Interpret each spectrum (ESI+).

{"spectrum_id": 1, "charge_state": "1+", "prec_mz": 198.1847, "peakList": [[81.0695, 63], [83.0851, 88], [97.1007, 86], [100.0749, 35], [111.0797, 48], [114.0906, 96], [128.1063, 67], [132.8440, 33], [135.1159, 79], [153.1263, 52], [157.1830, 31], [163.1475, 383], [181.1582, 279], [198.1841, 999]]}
Ion formula C12H24NO+; adduct and structure open. Possibly formed in the source. Confidence 0.98. Retention 6.6 min.
Peak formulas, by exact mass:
- 81.0695: C6H9+
- 83.0851: C6H11+
- 97.1007: C7H13+
- 100.0749: C5H10NO+ loss of C7H14
- 111.0797: C7H11O+ loss of C5H13N
- 114.0906: C6H12NO+ loss of C6H12
- 128.1063: C7H14NO+ loss of C5H10
- 135.1159: C10H15+ loss of C2H9NO
- 153.1263: C10H17O+ loss of C2H7N
- 163.1475: C12H19+ loss of H2O + NH3
- 181.1582: C12H21O+ loss of NH3
- 198.1841: C12H24NO+ precursor

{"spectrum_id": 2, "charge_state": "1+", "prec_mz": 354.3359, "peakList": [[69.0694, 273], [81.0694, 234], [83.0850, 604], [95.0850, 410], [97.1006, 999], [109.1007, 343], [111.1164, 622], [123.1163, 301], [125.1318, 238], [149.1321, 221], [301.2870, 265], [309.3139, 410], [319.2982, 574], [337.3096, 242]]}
Ion formula C22H44NO2+; adduct and structure open. Confidence 0.96. Retention 9.7 min.
Peak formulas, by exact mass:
- 69.0694: C5H9+
- 81.0694: C6H9+
- 83.0850: C6H11+
- 95.0850: C7H11+
- 97.1006: C7H13+
- 109.1007: C8H13+
- 111.1164: C8H15+
- 123.1163: C9H15+
- 125.1318: C9H17+
- 149.1321: C11H17+
- 301.2870: C22H37+ loss of 2 H2O + NH3
- 309.3139: C21H41O+ loss of CH3NO
- 319.2982: C22H39O+ loss of H2O + NH3
- 337.3096: C22H41O2+ loss of NH3

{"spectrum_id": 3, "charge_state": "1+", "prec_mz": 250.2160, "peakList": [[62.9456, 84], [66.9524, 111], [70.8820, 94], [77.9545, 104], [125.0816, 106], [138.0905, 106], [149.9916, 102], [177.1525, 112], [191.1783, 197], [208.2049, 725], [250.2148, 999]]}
Ion formula C16H28NO+; adduct and structure open. Confidence 0.91. Retention 8.4 min.
Possible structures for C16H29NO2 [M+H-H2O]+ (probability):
- 1-(11-butyl-10-hydroxy-1-azaspiro[5.5]undecan-1-yl)ethanone, CCCCC1C(O)CCCC12CCCCN2C(C)=O 0.13
- other 0.87
Peak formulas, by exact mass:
- 138.0905: C8H12NO+
- 191.1783: C14H23+ loss of C2H5NO
- 208.2049: C14H26N+ loss of C2H2O
- 250.2148: C16H28NO+ precursor

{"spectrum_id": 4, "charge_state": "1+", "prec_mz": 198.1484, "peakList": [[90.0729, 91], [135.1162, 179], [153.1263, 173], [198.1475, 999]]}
Ion formula C11H20NO2+; adduct and structure open. Confidence 0.99. Retention 5.2 min.
Peak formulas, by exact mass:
- 135.1162: C10H15+ loss of CH5NO2
- 153.1263: C10H17O+ loss of CH3NO
- 198.1475: C11H20NO2+ precursor

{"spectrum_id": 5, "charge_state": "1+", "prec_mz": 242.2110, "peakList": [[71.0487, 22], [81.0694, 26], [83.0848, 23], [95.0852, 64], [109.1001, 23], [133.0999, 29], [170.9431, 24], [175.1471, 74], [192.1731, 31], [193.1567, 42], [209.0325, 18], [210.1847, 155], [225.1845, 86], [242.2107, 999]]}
Likely formula C14H27NO2 ([M+H]+, ion C14H28NO2+). Confidence 0.85. Retention 8.3 min.
Possible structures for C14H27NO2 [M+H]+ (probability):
- methyl (Z)-13-aminotridec-8-enoate, COC(=O)CCCCCCC=CCCCCN 0.54
- other 0.46
Peak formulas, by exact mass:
- 71.0487: C4H7O+
- 81.0694: C6H9+
- 83.0848: C6H11+
- 95.0852: C7H11+
- 109.1001: C8H13+
- 133.0999: C10H13+
- 175.1471: C13H19+ loss of CH9NO2
- 192.1731: C13H22N+ loss of CH6O2
- 210.1847: C13H24NO+ loss of CH4O
- 225.1845: C14H25O2+ loss of NH3
- 242.2107: C14H28NO2+ precursor

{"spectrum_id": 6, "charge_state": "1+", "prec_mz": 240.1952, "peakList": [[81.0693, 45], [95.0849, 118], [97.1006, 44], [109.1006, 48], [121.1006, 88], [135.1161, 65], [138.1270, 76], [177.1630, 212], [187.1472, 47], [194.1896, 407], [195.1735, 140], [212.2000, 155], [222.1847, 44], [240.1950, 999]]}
Ion formula C14H26NO2+; adduct and structure open. Confidence 1.00. Retention 7.2 min.
Peak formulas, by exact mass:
- 81.0693: C6H9+
- 95.0849: C7H11+
- 97.1006: C7H13+
- 109.1006: C8H13+
- 121.1006: C9H13+
- 135.1161: C10H15+
- 138.1270: C9H16N+
- 177.1630: C13H21+ loss of CH5NO2
- 187.1472: C14H19+ loss of 2 H2O + NH3
- 194.1896: C13H24N+ loss of CH2O2
- 195.1735: C13H23O+ loss of CH3NO
- 212.2000: C13H26NO+ loss of CO
- 222.1847: C14H24NO+ loss of H2O
- 240.1950: C14H26NO2+ precursor

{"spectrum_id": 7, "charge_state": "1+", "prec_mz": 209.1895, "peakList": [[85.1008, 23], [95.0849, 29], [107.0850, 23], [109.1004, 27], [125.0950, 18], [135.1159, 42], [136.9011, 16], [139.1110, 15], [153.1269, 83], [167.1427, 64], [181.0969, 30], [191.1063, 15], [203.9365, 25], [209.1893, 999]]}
Ion formula C14H25O+; adduct and structure open. Confidence 0.99. Retention 8.4 min.
Peak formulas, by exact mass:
- 85.1008: C6H13+
- 95.0849: C7H11+
- 107.0850: C8H11+
- 109.1004: C8H13+
- 125.0950: C8H13O+ loss of C6H12
- 135.1159: C10H15+ loss of C4H10O
- 139.1110: C9H15O+ loss of C5H10
- 153.1269: C10H17O+ loss of C4H8
- 167.1427: C11H19O+ loss of C3H6
- 209.1893: C14H25O+ precursor

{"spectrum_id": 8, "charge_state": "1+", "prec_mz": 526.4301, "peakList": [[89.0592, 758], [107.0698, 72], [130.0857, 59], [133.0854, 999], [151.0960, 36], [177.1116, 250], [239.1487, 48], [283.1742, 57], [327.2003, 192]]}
Likely formula C27H56O8 ([M+NH4]+, ion C27H60NO8+). Confidence 0.99. Retention 10.5 min.
Possible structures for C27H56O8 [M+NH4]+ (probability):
- CCCCCCCCCCCCCOCCOCCOCCOCCOCCOCCOCCO 0.19
- CCCCCCCCCCCC(C)OCCOCCOCCOCCOCCOCCOCCO (in silico) 0.10
- other 0.71
Peak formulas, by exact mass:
- 107.0698: C4H11O3+
- 239.1487: C10H23O6+
- 283.1742: C12H27O7+
- 327.2003: C14H31O8+

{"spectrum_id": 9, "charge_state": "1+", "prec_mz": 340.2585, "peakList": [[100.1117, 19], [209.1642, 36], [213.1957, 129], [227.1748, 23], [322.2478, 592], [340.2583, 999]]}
Likely formula C18H33N3O3 ([M+H]+, ion C18H34N3O3+). Confidence 0.95. Retention 3.6 min.
Possible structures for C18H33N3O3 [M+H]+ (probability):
- O=C1CCCCCNC(=O)CCCCC(=O)NCCCCCCN1 (in silico) 0.18
- O=C1CCCCCNC(=O)CCCCCNC(=O)CCCCCN1 0.16
- other 0.66
Peak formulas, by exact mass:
- 209.1642: C12H21N2O+
- 213.1957: C12H25N2O+
- 322.2478: C18H32N3O2+ loss of H2O
- 340.2583: C18H34N3O3+ precursor

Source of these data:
Source given for the study: environmental samples
Mass spectrometer: Q Exactive
Material: deep seawater dissolved organic matter
Setting: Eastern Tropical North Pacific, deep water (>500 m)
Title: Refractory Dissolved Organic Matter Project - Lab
